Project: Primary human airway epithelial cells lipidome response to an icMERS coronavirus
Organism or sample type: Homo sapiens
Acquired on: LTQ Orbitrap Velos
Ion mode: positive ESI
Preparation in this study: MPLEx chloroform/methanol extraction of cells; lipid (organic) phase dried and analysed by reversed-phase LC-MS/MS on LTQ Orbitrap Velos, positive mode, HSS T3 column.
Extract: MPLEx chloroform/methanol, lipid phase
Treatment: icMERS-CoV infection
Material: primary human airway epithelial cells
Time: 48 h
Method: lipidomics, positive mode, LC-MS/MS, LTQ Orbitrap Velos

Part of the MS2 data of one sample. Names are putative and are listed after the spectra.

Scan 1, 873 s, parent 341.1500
strong (>30%): 105.0329 [C7H5O+] 341.1480 [precursor]
medium (5-30%): 91.0538 [C7H7+] 105.0692 [C8H9+] 117.0692 [C9H9+] 219.1158 [C17H15+] 221.0948 237.0898 245.0947 263.1049 305.1305 323.1404 [C19H24KO2+]
weak (<5%): 167.0845 193.1000 205.1000 [C16H13+] 209.0944 217.0999 219.0790 231.0786 247.1100 295.1467 324.1723
Scan 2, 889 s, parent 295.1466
strong (>30%): 217.0998 [C17H13+] 295.1467 [precursor]
medium (5-30%): 91.0538 [C7H7+]
weak (<5%): 117.0692 167.0844 179.0845 191.0842 203.0842
Scan 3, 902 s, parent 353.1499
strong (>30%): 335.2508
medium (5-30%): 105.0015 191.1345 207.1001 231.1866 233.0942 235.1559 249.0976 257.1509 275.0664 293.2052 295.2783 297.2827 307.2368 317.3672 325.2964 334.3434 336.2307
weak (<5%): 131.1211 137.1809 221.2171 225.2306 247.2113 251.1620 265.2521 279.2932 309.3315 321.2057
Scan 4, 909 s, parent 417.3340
strong (>30%): 381.3128 [C27H41O+] 399.3234 [C27H43O2+] 417.3336 [precursor]
medium (5-30%): 91.0538 [C7H7+] 105.0329 [C7H5O+] 109.1004 [C8H13+] 175.1105 [C12H15O+] 191.1056 [C12H15O2+] 193.0998 [C15H13+] 219.1159 269.1882 273.1832 [C18H25O2+] 287.1988 [C19H27O2+] 321.1460 339.1562 343.1002 363.3024 [C27H39+] 399.1925
weak (<5%): 95.0851 105.0689 117.0691 [C9H9+] 167.0843 [C13H11+] 173.0943 193.1938 [C14H25+] 205.1000 217.0994 219.2096 [C16H27+] 361.1553
Scan 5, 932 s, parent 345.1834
strong (>30%): 105.0330 [C7H5O+] 131.0847 [C10H11+]
medium (5-30%): 91.0537 [C7H7+] 105.0692 [C8H9+] 117.0692 [C9H9+] 133.0640 [C9H9O+] 145.0639 [C10H9O+] 147.0795 [C10H11O+] 223.1104 [C16H15O+] 233.1311 [C18H17+] 249.0893 [C17H13O2+] 251.1416 [C18H19O+] 267.1360 [C18H19O2+] 345.1811 [precursor]
weak (<5%): 107.0485 129.0690 [C10H9+] 149.0588 155.0848 193.0998 [C15H13+] 205.0995 209.0945 [C15H13O+] 249.1258 267.0999
Scan 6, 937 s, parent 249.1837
strong (>30%): 249.1834 [precursor]
medium (5-30%): 91.0538 [C7H7+] 105.0329 [C7H5O+] 135.0796 [C9H11O+] 149.0951 [C10H13O+] 151.0745 [C9H11O2+] 163.1107 [C11H15O+] 165.0900 [C10H13O2+] 175.1107 [C12H15O+] 179.1056 [C11H15O2+] 193.1211 [C12H17O2+] 231.1729 [C16H23O+]
weak (<5%): 105.0693 [C8H9+] 107.0486 [C7H7O+] 109.1006 [C8H13+] 123.0797 [C8H11O+] 129.0690 [C10H9+] 132.1375 133.0641 [C9H9O+] 147.0795 [C10H11O+] 149.0586 [C9H9O2+] 161.0950 [C11H13O+] 171.0795 177.1263 [C12H17O+] 189.1262 [C13H17O+] 191.1420 [C13H19O+] 207.1369 [C13H19O2+] 231.1157
Scan 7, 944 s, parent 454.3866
strong (>30%): 383.3287 [C27H43O+]
medium (5-30%): 365.3183 [C27H41+] 401.3390 [C27H45O2+]
weak (<5%): 95.0851 109.1006 [C8H13+] 135.1161 147.1161 149.1316 161.1316 175.1469 177.1626 189.1625 203.1781 243.2096 255.2094 257.2248 271.2041 273.2198 301.2510 355.3340 436.3770 454.3833 [precursor]
Scan 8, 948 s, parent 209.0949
strong (>30%): 209.0948 [precursor]
medium (5-30%): 91.0538 [C7H7+] 125.0953 131.0483 [C9H7O+]
weak (<5%): 92.0571 95.0851 97.0643 103.0537 [C8H7+] 105.0330 [C7H5O+] 107.0849 109.1006 111.0798 115.0536 [C9H7+] 121.1005 123.1161 129.0692 [C10H9+] 130.0725 135.1161 139.1110 149.0223 153.1264 181.1001 [C14H13+] 191.0845 [C15H11+] 191.1782 194.0716
Scan 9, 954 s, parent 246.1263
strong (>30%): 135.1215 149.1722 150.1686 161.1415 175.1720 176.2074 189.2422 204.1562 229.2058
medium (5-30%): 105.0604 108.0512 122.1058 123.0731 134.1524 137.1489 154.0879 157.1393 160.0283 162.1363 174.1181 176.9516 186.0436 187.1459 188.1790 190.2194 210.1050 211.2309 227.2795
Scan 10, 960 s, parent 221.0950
strong (>30%): 221.0948 [precursor]
medium (5-30%): 193.1000 [C15H13+]
weak (<5%): 91.0537 [C7H7+] 105.0329 [C7H5O+] 115.0536 [C9H7+] 128.0612 143.0483 [C10H7O+] 143.0847 147.0795 151.0745 165.0899 178.0765 [C14H10+•] 203.0842 [C16H11+] 203.1420
Scan 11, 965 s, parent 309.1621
strong (>30%): 91.0538 [C7H7+] 105.0693 [C8H9+] 129.0691 [C10H9+] 153.0689 [C12H9+] 205.0998 [C16H13+] 231.1155 [C18H15+] 309.1625 [precursor]
medium (5-30%): 105.0329 117.0692 [C9H9+] 167.0844 [C13H11+] 169.1001 [C13H13+] 181.1002 [C14H13+] 193.0999 [C15H13+] 216.0916 217.0999 [C17H13+] 218.1075 [C17H14+•]
weak (<5%): 133.0638 171.1158 [C13H15+] 179.0848 191.0840 [C15H11+] 203.0843 273.1614 281.1316
Scan 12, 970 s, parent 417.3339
strong (>30%): 269.1881 381.3128 [C27H41O+] 417.3334 [precursor]
medium (5-30%): 95.0850 [C7H11+] 97.0643 [C6H9O+] 109.1005 [C8H13+] 177.1262 [C12H17O+] 191.1781 [C14H23+] 203.1778 [C15H23+] 205.1937 [C15H25+] 255.1728 271.2040 [C19H27O+] 297.2192 325.2503 363.3022 [C27H39+] 399.3233 [C27H43O2+]
weak (<5%): 109.0642 123.1161 135.1160 147.1158 149.1315 [C11H17+] 175.1108 215.1417 [C15H19O+] 217.1572 229.1569 [C16H21O+] 243.1729 299.2352 307.2398
Scan 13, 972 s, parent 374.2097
strong (>30%): 120.0800 [C8H10N+] 222.1262 [C16H16N+]
medium (5-30%): 91.0537 [C7H7+] 105.0328 [C7H5O+] 106.0359 117.0693 [C9H9+] 129.0691 [C10H9+] 130.0643 [C9H8N+] 131.0720 181.0984 205.0998 [C16H13+] 207.1152 [C16H15+] 219.1165 [C17H15+] 224.1414 [C16H18N+] 254.1292 [C17H18O2+•] 270.1475 [C17H20NO2+] 314.2373 318.1204 342.1833 [C24H24NO+] 356.1967 [C25H26NO+]
weak (<5%): 167.1029 193.0993 [C15H13+] 217.0975 253.1212 [C17H17O2+] 306.1746 314.1880 [C23H24N+] 315.2401 358.0723
Scan 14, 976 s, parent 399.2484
strong (>30%): 199.0716 [C6H16O5P+]
medium (5-30%): 98.9836 [H4O4P+] 101.0955 [C6H13O+] 124.9990 [C2H6O4P+] 143.0093 [C2H8O5P+] 177.1262 193.0996 217.0993 299.1598 [C12H28O6P+] 381.3127
weak (<5%): 91.0537 97.0640 117.0689 167.0840 191.0838 243.0977 [C8H20O6P+] 399.2437 [precursor]
Scan 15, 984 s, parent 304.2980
strong (>30%): 91.0537 [C7H7+] 212.2359 [C14H30N+] 304.2984 [precursor]
medium (5-30%): 262.1784
weak (<5%): 122.0804 256.2617
Scan 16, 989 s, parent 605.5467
strong (>30%): 95.0850 [C7H11+] 605.5460 [precursor]
medium (5-30%): 97.1006 [C7H13+] 109.1005 [C8H13+] 111.1161 [C8H15+] 121.1004 [C9H13+] 123.1160 [C9H15+] 135.1159 [C10H15+] 137.1315 [C10H17+] 149.1313 [C11H17+] 247.2404 [C18H31+] 265.2508 [C18H33O+] 267.2663 [C18H35O+]
weak (<5%): 93.0693 [C7H9+] 99.0798 107.0850 [C8H11+] 111.0802 [C7H11O+] 113.0956 125.1318 [C9H17+] 139.1112 [C9H15O+] 151.1476 [C11H19+] 153.1264 [C10H17O+] 163.1473 [C12H19+] 165.1629 [C12H21+] 167.1411 179.1781 [C13H23+] 191.1794 249.2551 [C18H33+]
Scan 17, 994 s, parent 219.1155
strong (>30%): 219.1154 [precursor]
medium (5-30%): 91.0537 [C7H7+]
weak (<5%): 141.0689 [C11H9+] 178.0765 [C14H10+•] 191.0842 [C15H11+] 204.0919 [C16H12+•]
Scan 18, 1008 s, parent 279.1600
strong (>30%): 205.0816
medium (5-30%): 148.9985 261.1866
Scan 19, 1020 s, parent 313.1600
strong (>30%): 105.0329 [C7H5O+] 313.1567 [precursor]
medium (5-30%): 91.0537 [C7H7+] 107.0485 [C7H7O+] 133.0639 [C9H9O+] 193.0999 [C15H13+] 207.1153 [C16H15+] 209.0946 [C15H13O+] 217.0998 [C17H13+] 235.1102 [C17H15O+] 295.1461
weak (<5%): 117.0691 129.0690 149.0587 222.1025
Scan 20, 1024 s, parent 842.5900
strong (>30%): 657.5772 [C43H77O4+]
medium (5-30%): 184.0720 207.9966 422.1793
weak (<5%): 106.8933 263.1491 277.0983 295.9886 360.7488 399.1128 416.2817 539.1368 555.9507 603.9705 635.5920 [C41H79O4+]
Scan 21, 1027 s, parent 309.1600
strong (>30%): 91.0538 [C7H7+] 105.0693 [C8H9+] 129.0691 [C10H9+] 153.0689 [C12H9+] 193.0999 [C15H13+] 205.0998 [C16H13+] 231.1156 [C18H15+] 309.1627 [precursor]
medium (5-30%): 105.0329 117.0692 [C9H9+] 167.0845 [C13H11+] 181.1001 [C14H13+] 216.0912 217.0999 [C17H13+] 218.1077 [C17H14+•] 230.1027 293.1259
weak (<5%): 179.0847 191.0847 [C15H11+] 203.0838 229.0995 281.1319 306.1333
Scan 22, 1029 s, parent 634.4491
strong (>30%): 133.0851 [C6H13O3+] 247.2041 [C17H27O+] 291.2302 [C19H31O2+]
medium (5-30%): 121.0641 [C8H9O+] 131.0695 [C6H11O3+] 147.0795 [C10H11O+] 165.0901 [C10H13O2+] 177.1111 [C8H17O4+] 191.1054 [C12H15O2+] 209.1159 [C12H17O3+] 273.2192 [C19H29O+] 335.2562 [C21H35O3+]
weak (<5%): 95.0853 149.0950 [C10H13O+] 163.1107 167.1056 175.0954 193.1209 211.1321 221.1368 [C10H21O5+] 289.2513 491.2837 617.4239

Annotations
1 (341.1500): Ion C19H26KO3+; neutral C19H26O3, RDBE 7; structure open.
2 (295.1466): Tentative composition C23H19+.
3 (353.1499): Unassigned.
4 (417.3340): Ion formula C27H45O3+; adduct and structure open. Likely class: Steroids and steroid derivatives.
5 (345.1834): Tentative composition C24H25O2+.
6 (249.1837): Likely formula C16H24O2 ([M+H]+, ion C16H25O2+).
7 (454.3866): Level 4: C27H52NO4+.
8 (209.0949): Ion formula C15H13O+; adduct and structure open.
9 (246.1263): No annotation.
10 (221.0950): Ion formula C16H13O+; adduct and structure open.
11 (309.1621): Ion formula C24H21+; adduct and structure open.
12 (417.3339): Likely formula C27H44O3 ([M+H]+, ion C27H45O3+). Likely class: Steroids and steroid derivatives.
13 (374.2097): Tentative composition C25H28NO2+.
14 (399.2484): Tentative: Tri(butoxyethyl)phosphate (C18H39O7P, [M+H]+), CCCCOCCOP(=O)(OCCOCCCC)OCCOCCCC, or a close isomer. (Organic acids and derivatives / Organic phosphoric acids and derivatives)
15 (304.2980): Ion formula C21H38N+; adduct and structure open. Likely class: Benzene and substituted derivatives.
16 (605.5467): Ion formula C39H73O4+; adduct and structure open. Likely class: Glycerolipids.
17 (219.1155): Ion formula C17H15+; adduct and structure open.
18 (279.1600): Not annotated.
19 (313.1600): The ion is best explained as C20H25OS+.
20 (842.5900): PS 40:3, C46H84NO10P, [M+H]+; phosphatidylserine by its class-specific fragments. Sum composition; the individual chains are not resolved.
21 (309.1600): Ion formula C24H21+; adduct and structure open.
22 (634.4491): [M+NH4]+ of C33H60O10: Nonoxynol-9, CCCCCCCCCc1ccc(OCCOCCOCCOCCOCCOCCOCCOCCOCCO)cc1, or an isomer much like it. Likely class: Phenol ethers.
Chance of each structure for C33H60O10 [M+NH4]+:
- Nonoxynol-9, CCCCCCCCCc1ccc(OCCOCCOCCOCCOCCOCCOCCOCCOCCO)cc1: 0.33
- CCC(C)CC(C)(CC)c1ccc(OCCOCCOCCOCCOCCOCCOCCOCCOCCO)cc1: 0.06
- CCC(C)CCC(CC)c1ccc(OCCOCCOCCOCCOCCOCCOCCOCCOCCO)cc1: 0.05
- CCCCCCC(C)(C)c1ccc(OCCOCCOCCOCCOCCOCCOCCOCCOCCO)cc1: 0.04
- not listed: 0.52
